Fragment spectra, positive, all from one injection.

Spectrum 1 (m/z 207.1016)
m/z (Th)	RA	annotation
115.0548	100	C9H7+
147.0806	57	C10H11O+
132.0573	33	C9H8O+•
129.0697	28	C10H9+
146.0719	27	C10H10O+•
175.0759	26	C11H11O2+
128.0609	24
117.0702	24	C9H9+
207.1008	23	C12H15O3+ (precursor)
131.0491	21	C9H7O+
145.0655	21	C10H9O+
107.0499	19	C7H7O+
143.0500	16	C10H7O+
177.0538	14
91.0541	13	C7H7+
160.0516	12	C10H8O2+•
116.0590	11
104.0611	9
192.0760	9
103.0540	9	C8H7+
176.0811	9
119.0851	9	C9H11+
Identity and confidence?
Composition C12H15O3+; not identified further. Elutes at 5.8 min.
Structure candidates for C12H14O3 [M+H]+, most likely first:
  1,3-dimethoxy-5,6-dihydronaphthalen-2-ol, COc1cc2c(c(OC)c1O)C=CCC2: 0.07
  4-[(1E)-buta-1,3-dienyl]-2,6-dimethoxyphenol, C=CC=Cc1cc(OC)c(O)c(OC)c1: 0.05
  something else: 0.88

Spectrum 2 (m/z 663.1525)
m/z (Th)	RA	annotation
663.1530	100	C28H32NaO17+ (precursor)
501.1010	87	C22H22NaO12+
502.1057	23
339.0475	11	C16H12NaO7+
317.0662	8	C16H13O7+
517.0648	6
185.0419	6	C6H10NaO5+
338.0404	6
503.1066	5
391.0343	4	C8H16NaO16+
622.0274	4
409.0443	4	C8H18NaO17+
535.0737	3
355.0150	3
373.0223	3
340.0502	2
85.0287	2
Annotation?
[M+Na]+ of C28H32O17: Isorhamnetin-3,7-di-O-glucoside, COc1cc(-c2oc3cc(OC4OC(CO)C(O)C(O)C4O)cc(O)c3c(=O)c2OC2OC(CO)C(O)C(O)C2O)ccc1O, or an isomer much like it. Likely class: Flavonoids. Elutes at 3.8 min.
Structure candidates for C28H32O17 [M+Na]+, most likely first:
  Isorhamnetin-3,7-di-O-glucoside, COc1cc(-c2oc3cc(OC4OC(CO)C(O)C(O)C4O)cc(O)c3c(=O)c2OC2OC(CO)C(O)C(O)C2O)ccc1O: 0.11
  COc1ccc(-c2cc(=O)c3c(O)c(OC4OC(CO)C(O)C(O)C4O)c(O)c(OC4OC(CO)C(O)C(O)C4O)c3o2)cc1: 0.05
  COc1cc(-c2oc3cc(O)cc(O)c3c(=O)c2OC2OC(CO)C(O)C(O)C2O)ccc1OC1OC(CO)C(O)C(O)C1O: 0.04
  something else: 0.80

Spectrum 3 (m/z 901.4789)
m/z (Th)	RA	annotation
269.1903	100	C19H25O+
287.2006	58	C19H27O2+
251.1799	27	C19H23+
901.4785	24	C45H73O18+ (precursor)
270.1940	21
413.3056	14	C27H41O3+
288.2040	13
739.4274	13	C39H63O13+
129.0548	11	C6H9O3+
147.0655	10	C6H11O4+
595.3112	8	C31H47O11+
395.2945	8	C27H39O2+
431.3144	7
449.2535	6	C25H37O7+
740.4297	5
252.1832	5
85.0288	5	C4H5O2+
167.1070	4	C10H15O2+
281.2267	4	C21H29+
414.3076	4
299.2370	4
415.2489	4
What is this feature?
Composition C45H73O18+; not identified further. Likely class: Steroids and steroid derivatives. Elutes at 4.3 min.
Structure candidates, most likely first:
  CC(CCC1(O)OC2CC3C4CC=C5CC(O)CC(OC6OC(CO)C(O)C(O)C6O)C5(C)C4CCC3(C)C2C1C)COC1OC(CO)C(O)C(O)C1OC1OC(C)C(O)C(O)C1O as [M+H-H2O]+: 0.15
  CC(CCC1(O)OC2CC3C4CC=C5CC(O)CC(OC6OC(CO)C(O)C(O)C6OC6OC(C)C(O)C(O)C6O)C5(C)C4CCC3(C)C2C1C)COC1OC(CO)C(O)C(O)C1O as [M+H-H2O]+: 0.09
  CC(CCC1(O)OC2CC3C4=CC=C5CC(OC6OC(CO)C(O)C(O)C6OC6OC(C)C(O)C(O)C6O)CCC5(C)C4CCC3(C)C2C1C)COC1OC(CO)C(O)C(O)C1O as [M+H]+: 0.08
  CC1CCC2(OC1)OC1CC3C4CC=C5CC(OC6OC(CO)C(O)C(OC7OC(CO)C(O)C(O)C7O)C6OC6OC(C)C(O)C(O)C6O)CC(O)C5(C)C4CCC3(C)C1C2C as [M+H]+: 0.04
  CC(CCC1(O)OC2CC3C4CC=C5CC(OC6OC(CO)C(O)C(O)C6OC6OC(C)C(O)C(O)C6O)CC(O)C5(C)C4CCC3(C)C2C1C)COC1OC(CO)C(O)C(O)C1O as [M+H-H2O]+ (in silico): 0.03
  something else: 0.61

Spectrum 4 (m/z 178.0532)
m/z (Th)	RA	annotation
88.0398	100	C3H6NO2+
73.0292	52	C3H5O2+
70.0294	26	C3H4NO+
70.0662	23	C4H8N+
88.0216	20	C3H6NS+
114.0376	19	C5H8NS+
89.0479	17
91.0214	15	C3H7OS+
73.0114	14	C3H5S+
71.0695	14
68.0511	10
137.0136	9
82.0660	9	C5H8N+
80.0497	8	C5H6N+
81.0570	6
91.0542	6
131.1020	6
71.0392	5
83.0720	5
74.0270	5
115.0235	4
85.0108	3
Annotation?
Ion C6H12NO3S+, likely [M+H]+ of C6H11NO3S; structure open. Elutes at 0.3 min.
Structure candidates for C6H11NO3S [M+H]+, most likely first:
  S-(1-Propenyl)-cysteine sulfoxide, CC=C[S+]([O-])CC(N)C(=O)O: 0.52
  something else: 0.48

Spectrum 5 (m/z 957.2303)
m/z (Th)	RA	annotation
317.0657	100	C16H13O7+
318.0688	18
479.1176	18
480.1225	3
927.4327	3
287.2000	3
319.0643	2
911.4579	2
481.1198	2
Annotation?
Composition C44H45O24+; not identified further. Likely class: Flavonoids. Elutes at 4.4 min.
Structure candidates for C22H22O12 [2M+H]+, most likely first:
  Isorhamnetin-3-O-glucoside, COc1cc(-c2oc3cc(O)cc(O)c3c(=O)c2OC2OC(CO)C(O)C(O)C2O)ccc1O: 0.09
  Rhamnetin 3-galactoside, COc1cc(O)c2c(=O)c(OC3OC(CO)C(O)C(O)C3O)c(-c3ccc(O)c(O)c3)oc2c1: 0.05
  something else: 0.86

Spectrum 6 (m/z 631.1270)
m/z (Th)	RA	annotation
455.0955	100	C21H20NaO10+
303.0481	40	C13H12NaO7+
304.0524	30
456.0959	29
293.0434	17	C15H10NaO5+
271.0634	10
110.0734	8
294.0504	7
305.0601	6
312.0512	4
629.3430	4
340.1960	4
Which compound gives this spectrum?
Ion C27H28NaO16+, likely [M+Na]+ of C27H28O16; structure open. Elutes at 3.9 min.

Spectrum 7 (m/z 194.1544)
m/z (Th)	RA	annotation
133.1015	100	C10H13+
105.0691	41
107.0491	27	C7H7O+
118.0775	20	C9H10+•
91.0548	13	C7H7+
135.0441	12
117.0695	11	C9H9+
115.0544	8
131.0833	7
108.0848	5
134.1037	5
103.0565	5
Best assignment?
Composition C12H20NO+; not identified further. Likely class: Prenol lipids. Elutes at 4.0 min.

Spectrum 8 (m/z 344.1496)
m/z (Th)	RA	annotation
177.0548	100	C10H9O3+
145.0283	78	C9H5O2+
119.0498	13	C8H7O+
151.0756	13	C9H11O2+
149.0587	11
117.0330	11	C8H5O+
146.0321	10
178.0580	5
104.9853	4
91.0543	3
136.0522	3
216.1220	3
Which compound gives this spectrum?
Putatively n-feruloyl-3-methoxytyramine (C19H21NO5, [M+H]+): COc1cc(C=CC(O)=NCCc2ccc(O)c(OC)c2)ccc1O. Compound class: Phenylpropanoids and polyketides > Cinnamic acids and derivatives. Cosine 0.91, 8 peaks. Elutes at 4.7 min.

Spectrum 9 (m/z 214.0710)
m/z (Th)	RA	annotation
96.0445	100	C5H6NO+
124.0397	59	C6H6NO2+
168.0655	44	C8H10NO3+
97.0287	34	C5H5O2+
150.0556	23	C8H8NO2+
122.0594	20	C7H8NO+
120.0446	19	C7H6NO+
94.0662	17	C6H8N+
93.0329	16	C6H5O+
106.0296	15	C6H4NO+
81.0341	13	C5H5O+
140.0017	11
69.0338	11	C4H5O+
104.0484	10
78.0352	9
138.0554	9	C7H8NO2+
108.0450	9	C6H6NO+
128.0450	8
132.0445	7	C8H6NO+
82.0290	7	C4H4NO+
152.0338	7	C7H6NO3+
83.0123	6	C4H3O2+
What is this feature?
Composition C9H12NO5+; not identified further. Elutes at 0.3 min.

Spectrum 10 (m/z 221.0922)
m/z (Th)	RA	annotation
158.0598	100	C10H8NO+
132.0443	69	C8H6NO+
130.0650	69	C9H8N+
157.0747	38
175.0869	28	C10H11N2O+
159.0630	13
103.0565	11
86.0967	11
131.0665	9
196.9382	8
133.0455	7
118.9195	6
176.0683	5
Best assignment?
Ion C11H13N2O3+, likely [M+H]+ of C11H12N2O3; structure open. Likely class: Indoles and derivatives. Elutes at 0.8 min.
Structure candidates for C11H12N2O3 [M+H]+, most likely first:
  Oxindolylalanine, NC(CC1C(=O)Nc2ccccc21)C(=O)O: 0.39
  2-amino-3-(3-hydroxyindol-3-yl)propanoic acid, NC(CC1(O)C=Nc2ccccc21)C(=O)O: 0.05
  2-(3-amino-2-oxo-3,4-dihydro-1H-quinolin-4-yl)acetic acid, NC1C(=O)Nc2ccccc2C1CC(=O)O: 0.04
  NC1CC2(O)C(O)c3ccccc3N2C1=O (in silico): 0.03
  something else: 0.49

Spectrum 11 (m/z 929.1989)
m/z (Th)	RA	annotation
303.0504	100	C15H11O7+
465.1031	57	C21H21O12+
304.0538	16
466.1064	13
467.1092	3
305.0560	3
What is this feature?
Composition C42H41O24+; not identified further. Likely class: Flavonoids. Elutes at 4.2 min.

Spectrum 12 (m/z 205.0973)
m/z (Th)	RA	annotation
118.0654	100	C8H8N+ from *c1c[nH]c2ccccc12
146.0601	87	C9H8NO+
143.0727	42	C10H9N+•
144.0807	41	C10H10N+
132.0812	28	C9H10N+ from *Cc1c[nH]c2ccccc12
142.0651	22	C10H8N+
115.0547	19	C9H7+
130.0651	16	C9H8N+ indolylmethyl (quinolinium)
170.0599	16	C11H8NO+
159.0922	14	C10H11N2+ tryptophan immonium
117.0587	13
188.0708	11	C11H10NO2+
91.0547	8	C7H7+
119.0686	7
147.0634	5
145.0836	4
155.0607	3
116.0587	3
160.0761	3
171.0630	2
Which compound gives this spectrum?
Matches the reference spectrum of Tryptophan. Formula C11H12N2O2, ion [M+H]+, structure NC(Cc1c[nH]c2ccccc12)C(=O)O. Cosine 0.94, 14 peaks. Elutes at 1.5 min.

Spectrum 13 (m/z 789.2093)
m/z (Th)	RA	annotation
303.0503	100	C15H11O7+
465.1030	45	C21H21O12+
304.0534	17
627.1555	13	C27H31O17+
466.1051	12
628.1592	4
305.0560	4
467.1068	3
Which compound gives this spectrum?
Composition C33H41O22+; not identified further. Likely class: Flavonoids. Elutes at 3.2 min.

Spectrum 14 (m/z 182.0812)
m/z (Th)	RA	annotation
91.0548	100	C7H7+ benzyl/tropylium
119.0495	58	C8H7O+
136.0758	56	C8H10NO+ tyrosine immonium
123.0440	43	C7H7O2+
95.0495	42	C6H7O+ from *c1ccc(O)cc1
107.0496	17	C7H7O+ hydroxybenzyl
118.0659	6	C8H8N+
147.0446	6	C9H7O2+
77.0388	6	C6H5+ phenyl
120.0528	5
92.0576	5
105.0447	4
137.0796	4
109.0654	3	C7H9O+ from *Cc1ccc(O)cc1
108.0457	3
65.0390	3	C5H5+
96.0528	3
124.0475	2
117.0578	2
Identity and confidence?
[M+H]+, C9H11NO3, NC(Cc1ccc(O)cc1)C(=O)O, Tyrosine [level 2]. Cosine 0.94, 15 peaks. Elutes at 0.4 min.

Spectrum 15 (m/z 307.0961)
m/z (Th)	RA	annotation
130.0496	100	C5H8NO3+
84.0452	40	C4H6NO+
136.0759	28	C8H10NO+
154.0500	20	C7H8NO3+
165.0543	13	C9H9O3+
182.0829	10
88.0393	9	C3H6NO2+
217.0795	9
123.0441	9	C7H7O2+
171.0746	7
178.0520	7
119.0506	7
200.0585	6
91.0545	5	C7H7+
208.0588	5
112.0384	4
184.0628	4
147.0439	4
108.0446	4
166.0498	3
192.0684	3
142.0496	3
Best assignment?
Composition C11H19N2O6S+; not identified further. Likely class: Carboxylic acids and derivatives. Elutes at 0.4 min.
Structure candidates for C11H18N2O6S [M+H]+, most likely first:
  Glutamyl-S-(C3H5)-Cysteine sulfoxide, CC=C[S+]([O-])CC(NC(=O)CCC(N)C(=O)O)C(=O)O: 0.25
  something else: 0.75

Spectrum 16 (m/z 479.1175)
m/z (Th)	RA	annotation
317.0659	100	C16H13O7+
318.0699	22
302.0413	5
89.0607	3
303.0403	3
319.0778	3
Annotation?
Composition C22H23O12+; not identified further. Likely class: Flavonoids. Elutes at 3.8 min.

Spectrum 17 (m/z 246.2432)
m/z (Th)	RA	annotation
246.2426	100	C14H32NO2+ (precursor)
228.2327	22	C14H30NO+
88.0759	11
106.0865	8
102.0921	6
70.0658	4
202.2165	3	C12H28NO+
229.2380	2
184.2067	2	C12H26N+
107.0877	1
85.1000	1
230.2381	1
203.2232	1
185.2090	1
89.0797	1
What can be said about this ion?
Composition C14H32NO2+; not identified further. Elutes at 5.2 min.

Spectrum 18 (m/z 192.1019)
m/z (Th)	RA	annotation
192.1017	100	C11H14NO2+ (precursor)
150.0910	56	C9H12NO+
134.0604	30	C8H8NO+
108.0799	23
107.0501	18	C7H7O+
135.0445	17	C8H7O2+
149.0847	16	C9H11NO+•
181.0728	13
107.0733	10	C7H9N+•
122.0616	8
106.0663	7	C7H8N+
164.0713	7	C9H10NO2+
174.0916	4	C11H12NO+
139.0632	4
105.0685	3
133.0651	3	C9H9O+
151.0950	3
Which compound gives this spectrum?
Composition C11H14NO2+; not identified further. Likely class: Pyridines and derivatives. Elutes at 3.4 min.

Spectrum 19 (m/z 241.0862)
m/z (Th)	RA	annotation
119.0494	100	C8H7O+
107.0492	39	C7H7O+
147.0449	25	C9H7O2+
91.0544	18	C7H7+
120.0507	6
135.0441	4	C8H7O2+
105.0431	4
Annotation?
Composition C15H13O3+; not identified further. Elutes at 4.5 min.
Structure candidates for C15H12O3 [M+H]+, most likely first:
  3-(4-hydroxyphenyl)-2,3-dihydrochromen-4-one, O=C1c2ccccc2OCC1c1ccc(O)cc1: 0.17
  3-(4-hydroxyphenyl)-3,4-dihydrochromen-2-one, O=C1Oc2ccccc2CC1c1ccc(O)cc1: 0.03
  something else: 0.80

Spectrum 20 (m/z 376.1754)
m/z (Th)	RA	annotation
214.1227	100	C14H16NO+
120.0806	75	C8H10N+
121.0650	68	C8H9O+
85.0288	24	C4H5O2+
127.0388	12	C6H7O3+
215.1251	8
243.0880	7
106.0660	7	C7H8N+
107.0503	7	C7H7O+
97.0284	7	C5H5O2+
145.0477	6
69.0319	6
144.0824	5
122.0684	4
184.9427	4
238.1183	4
Best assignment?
Ion C20H26NO6+, likely [M+H]+ of C20H25NO6; structure open. Elutes at 3.5 min.

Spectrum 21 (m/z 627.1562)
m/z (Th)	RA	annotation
303.0505	100	C15H11O7+
304.0545	17
465.1024	11	C21H21O12+
624.0352	3
466.1079	3
305.0556	2
What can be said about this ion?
Composition C27H31O17+; not identified further. Elutes at 3.6 min.
Structure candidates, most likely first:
  Delphinidin 3,5-diglucoside, OCC1OC(Oc2cc3c(OC4OC(CO)C(O)C(O)C4O)cc(O)cc3[o+]c2-c2cc(O)c(O)c(O)c2)C(O)C(O)C1O as [M]+: 0.18
  q-Gal-glu, O=c1c(OC2OC(CO)C(O)C(O)C2O)c(-c2ccc(O)c(O)c2)oc2cc(OC3OC(CO)C(O)C(O)C3O)cc(O)c12 as [M+H]+: 0.08
  something else: 0.74

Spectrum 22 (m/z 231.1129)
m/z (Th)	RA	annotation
158.0967	100	C11H12N+
143.0736	41	C10H9N+•
168.0808	30	C12H10N+
130.0658	20	C9H8N+ indolylmethyl (quinolinium)
157.0879	14
159.0998	12
146.0597	10	C9H8NO+
144.0786	9
169.0881	9
154.0662	8	C11H8N+
156.0807	7	C11H10N+
172.0753	6
118.0646	5	C8H8N+
167.0707	5
142.0675	4
155.0717	4
214.0847	4
188.0716	3	C11H10NO2+
170.0918	3
140.9182	3
115.0532	2
196.0791	2
Annotation?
Level 2: Tetrahydroharman-3-carboxylic acid | C13H14N2O2 | [M+H]+ | CC1NC(C(=O)O)Cc2c1[nH]c1ccccc21. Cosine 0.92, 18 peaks. Elutes at 2.9 min.

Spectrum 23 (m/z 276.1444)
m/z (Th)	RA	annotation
230.1393	100	C11H20NO4+
161.0676	41
212.1284	40	C11H18NO3+
128.1077	27	C7H14NO+
258.1318	23
112.0388	17	C5H6NO2+
88.0405	17	C3H6NO2+
231.1413	14
143.0583	14
276.1425	13	C12H22NO6+ (precursor)
87.0313	13
132.1001	12
86.0965	12	C5H12N+
168.1014	9	C9H14NO2+
182.1182	8	C10H16NO2+
170.1160	8
98.0972	8	C6H12N+
114.0561	7	C5H8NO2+
97.0290	6	C5H5O2+
110.0613	6
210.1132	6	C11H16NO3+
213.1265	5
Annotation?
Composition C12H22NO6+; not identified further. Elutes at 0.4 min.
Structure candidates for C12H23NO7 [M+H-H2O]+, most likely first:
  CC(C)CC(NCC(=O)C(O)C(O)C(O)CO)C(=O)O: 0.18
  CC(C)CC(NC(C=O)C(O)C(O)C(O)CO)C(=O)O: 0.16
  something else: 0.66

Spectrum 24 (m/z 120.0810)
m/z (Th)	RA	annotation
103.0545	100	C8H7+
91.0541	48	C7H7+
77.0388	44	C6H5+
102.0467	18	C8H6+•
105.0454	16
104.0573	15
118.0640	14
120.0810	14	C8H10N+ (precursor)
95.0494	11
78.0409	4
65.0411	3
Best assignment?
Composition C8H10N+; not identified further. Elutes at 0.7 min.

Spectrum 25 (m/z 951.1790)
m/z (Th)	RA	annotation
487.0851	100	C21H20NaO12+
303.0502	56	C15H11O7+
488.0883	24
465.1018	20	C19H22NaO12+
304.0547	10
489.0916	5
466.1067	5
805.0916	5
521.0609	4
503.0524	4
806.0954	3
Which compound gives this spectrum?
Composition C42H40NaO24+; not identified further. Another ion of the same compound would help confirm this. Elutes at 4.2 min.

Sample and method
Source given for the study: food metagenome
Acquired on: maXis
Preparation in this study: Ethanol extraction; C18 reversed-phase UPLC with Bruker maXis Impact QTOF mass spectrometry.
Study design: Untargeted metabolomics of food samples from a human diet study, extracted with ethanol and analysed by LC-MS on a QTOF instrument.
Method: C18 RP-UPLC, Bruker maXis Impact QTOF
Material: food
Extract: ethanol
Data set: ONR - Human Diet - QTOF
Accession: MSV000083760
